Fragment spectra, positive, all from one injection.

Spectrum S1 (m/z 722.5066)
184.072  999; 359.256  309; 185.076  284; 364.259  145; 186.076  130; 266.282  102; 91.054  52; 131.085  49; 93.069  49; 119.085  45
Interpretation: Composition C41H73NO7P+; not identified further. Likely class: Glycerophospholipids. Estimated probability 1.00. RT 52.8 min.
Assigned peaks: 364.259 C18H39NO4P+ | 359.256 C23H35O3+ | 266.282 C18H36N+ | 184.072 C5H15NO4P+ | 131.085 C10H11+ | 119.085 C9H11+ | 93.069 C7H9+ | 91.054 C7H7+

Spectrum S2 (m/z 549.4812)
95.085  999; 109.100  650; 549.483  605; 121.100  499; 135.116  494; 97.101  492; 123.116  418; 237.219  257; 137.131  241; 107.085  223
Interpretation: C35H65O4+; most likely C35H66O5 as [M+H-H2O]+. No structure assigned. Likely class: Glycerolipids. Estimated probability 0.91. RT 52.4 min.
Assigned peaks: 549.483 C35H65O4+ (precursor) | 237.219 C16H29O+ | 137.131 C10H17+ | 135.116 C10H15+ | 123.116 C9H15+ | 121.100 C9H13+ | 109.100 C8H13+ | 107.085 C8H11+ | 97.101 C7H13+ | 95.085 C7H11+

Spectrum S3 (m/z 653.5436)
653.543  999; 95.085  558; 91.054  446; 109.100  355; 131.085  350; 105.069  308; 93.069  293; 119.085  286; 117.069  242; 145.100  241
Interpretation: Composition C43H73O4+; not identified further. Likely class: Glycerolipids. Estimated probability 0.98. RT 48.5 min.
Assigned peaks: 653.543 C43H73O4+ (precursor) | 145.100 C11H13+ | 131.085 C10H11+ | 119.085 C9H11+ | 117.069 C9H9+ | 109.100 C8H13+ | 105.069 C8H9+ | 95.085 C7H11+ | 93.069 C7H9+ | 91.054 C7H7+

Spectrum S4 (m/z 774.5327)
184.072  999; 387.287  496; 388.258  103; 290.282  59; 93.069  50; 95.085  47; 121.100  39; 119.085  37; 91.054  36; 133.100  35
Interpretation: Composition C45H77NO7P+; not identified further. Estimated probability 1.00. RT 53.2 min.
Assigned peaks: 388.258 C20H39NO4P+ | 387.287 C25H39O3+ | 290.282 C20H36N+ | 184.072 C5H15NO4P+ | 95.085 C7H11+ | 93.069 C7H9+

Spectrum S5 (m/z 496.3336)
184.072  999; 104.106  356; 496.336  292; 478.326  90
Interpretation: LPC 16:0, C24H50NO7P, [M+H]+; lysophosphatidylcholine by its class-specific fragments. RT 50.6 min.
Assigned peaks: 496.336 C24H51NO7P+ (precursor) | 478.326 C24H49NO6P+ loss of H2O | 184.072 C5H15NO4P+ | 104.106 C5H14NO+

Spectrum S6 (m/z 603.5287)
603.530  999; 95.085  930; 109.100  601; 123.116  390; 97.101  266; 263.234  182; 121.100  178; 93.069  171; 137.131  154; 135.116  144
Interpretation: C39H71O4+; most likely C39H72O5 as [M+H-H2O]+. No structure assigned. Estimated probability 0.92. RT 49.5 min.
Assigned peaks: 603.530 C39H71O4+ (precursor) | 263.234 C18H31O+ | 137.131 C10H17+ | 135.116 C10H15+ | 123.116 C9H15+ | 121.100 C9H13+ | 109.100 C8H13+ | 97.101 C7H13+ | 95.085 C7H11+ | 93.069 C7H9+

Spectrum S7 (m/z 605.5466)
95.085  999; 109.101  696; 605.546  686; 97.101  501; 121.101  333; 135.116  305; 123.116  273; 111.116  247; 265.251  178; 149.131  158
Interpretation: Composition C39H73O4+; not identified further. Likely class: Glycerolipids. Estimated probability 1.00. RT 51.8 min.
Assigned peaks: 605.546 C39H73O4+ (precursor) | 265.251 C18H33O+ | 149.131 C11H17+ | 135.116 C10H15+ | 123.116 C9H15+ | 121.101 C9H13+ | 111.116 C8H15+ | 109.101 C8H13+ | 97.101 C7H13+ | 95.085 C7H11+

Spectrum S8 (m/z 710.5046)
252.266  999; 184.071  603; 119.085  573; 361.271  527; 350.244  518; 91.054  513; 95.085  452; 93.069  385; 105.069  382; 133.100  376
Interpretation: Lipid: PC O-32:5 (C40H72NO7P, [M+H]+). RT 53.2 min.
Assigned peaks: 361.271 C23H37O3+ | 350.244 C17H37NO4P+ | 252.266 C17H34N+ | 184.071 C5H15NO4P+ | 133.100 C10H13+ | 119.085 C9H11+ | 105.069 C8H9+ | 95.085 C7H11+ | 93.069 C7H9+ | 91.054 C7H7+

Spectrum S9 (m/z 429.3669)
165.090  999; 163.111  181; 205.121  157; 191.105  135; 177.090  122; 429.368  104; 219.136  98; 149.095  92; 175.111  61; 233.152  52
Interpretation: Composition C29H49O2+; not identified further. Estimated probability 0.99. RT 50.2 min.
Assigned peaks: 429.368 C29H49O2+ (precursor) | 233.152 C15H21O2+ | 219.136 C14H19O2+ | 205.121 C13H17O2+ | 191.105 C12H15O2+ | 177.090 C11H13O2+ | 175.111 C12H15O+ | 165.090 C10H13O2+ | 163.111 C11H15O+ | 149.095 C10H13O+
Possible structures (probability): Cc1c(C)c2c(c(C)c1O)C=CC(C)(CCCC(C)CCCC(C)CCCC(C)C)O2 as [M+H]+: 12% | Tocopherylquinone, CC1=C(C)C(=O)C(CCC(C)(O)CCCC(C)CCCC(C)CCCC(C)C)=C(C)C1=O as [M+H-H2O]+: 9% | Cc1c(C)c2c(c(C)c1O)CCC(C)(CCCC(C)CCCC(C)CCCC(C)(C)O)O2 as [M+H-H2O]+: 4% | 13-hydroxy-alpha-tocopherol, Cc1c(C)c2c(c(C)c1O)CCC(C)(CCCC(C)CCCC(C)CCCC(C)CO)O2 as [M+H-H2O]+: 3% | none of these: 72%

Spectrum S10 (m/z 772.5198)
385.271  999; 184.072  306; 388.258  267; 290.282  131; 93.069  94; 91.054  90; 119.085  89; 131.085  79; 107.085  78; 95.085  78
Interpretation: Composition C45H75NO7P+; not identified further. Likely class: Glycerophospholipids. Estimated probability 0.99. RT 51.9 min.
Assigned peaks: 388.258 C20H39NO4P+ | 385.271 C25H37O3+ | 290.282 C20H36N+ | 184.072 C5H15NO4P+ | 131.085 C10H11+ | 119.085 C9H11+ | 107.085 C8H11+ | 95.085 C7H11+ | 93.069 C7H9+ | 91.054 C7H7+

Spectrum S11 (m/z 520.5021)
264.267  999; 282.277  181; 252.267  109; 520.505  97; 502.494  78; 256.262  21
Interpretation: Head-group and chain ions give ceramide: Cer 18:1;O2/16:0, C34H67NO3, [M+H-H2O]+. RT 51.8 min.
Assigned peaks: 520.505 C34H66NO2+ (precursor) | 502.494 C34H64NO+ loss of H2O | 282.277 C18H36NO+ | 264.267 C18H34N+ | 252.267 C17H34N+

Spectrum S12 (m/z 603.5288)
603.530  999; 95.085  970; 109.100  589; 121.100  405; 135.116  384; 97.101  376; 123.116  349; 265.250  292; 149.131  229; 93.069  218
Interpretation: C39H71O4+; most likely C39H72O5 as [M+H-H2O]+. No structure assigned. Estimated probability 0.95. RT 48.5 min.
Assigned peaks: 603.530 C39H71O4+ (precursor) | 265.250 C18H33O+ | 149.131 C11H17+ | 135.116 C10H15+ | 123.116 C9H15+ | 121.100 C9H13+ | 109.100 C8H13+ | 97.101 C7H13+ | 95.085 C7H11+ | 93.069 C7H9+

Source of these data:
Organism or sample type: Mus musculus
Sample: material: lung; method: LC-MS/MS lipidomics, HSS T3 column, Velos Orbitrap, positive mode; strain: C57BL/6J
Dataset: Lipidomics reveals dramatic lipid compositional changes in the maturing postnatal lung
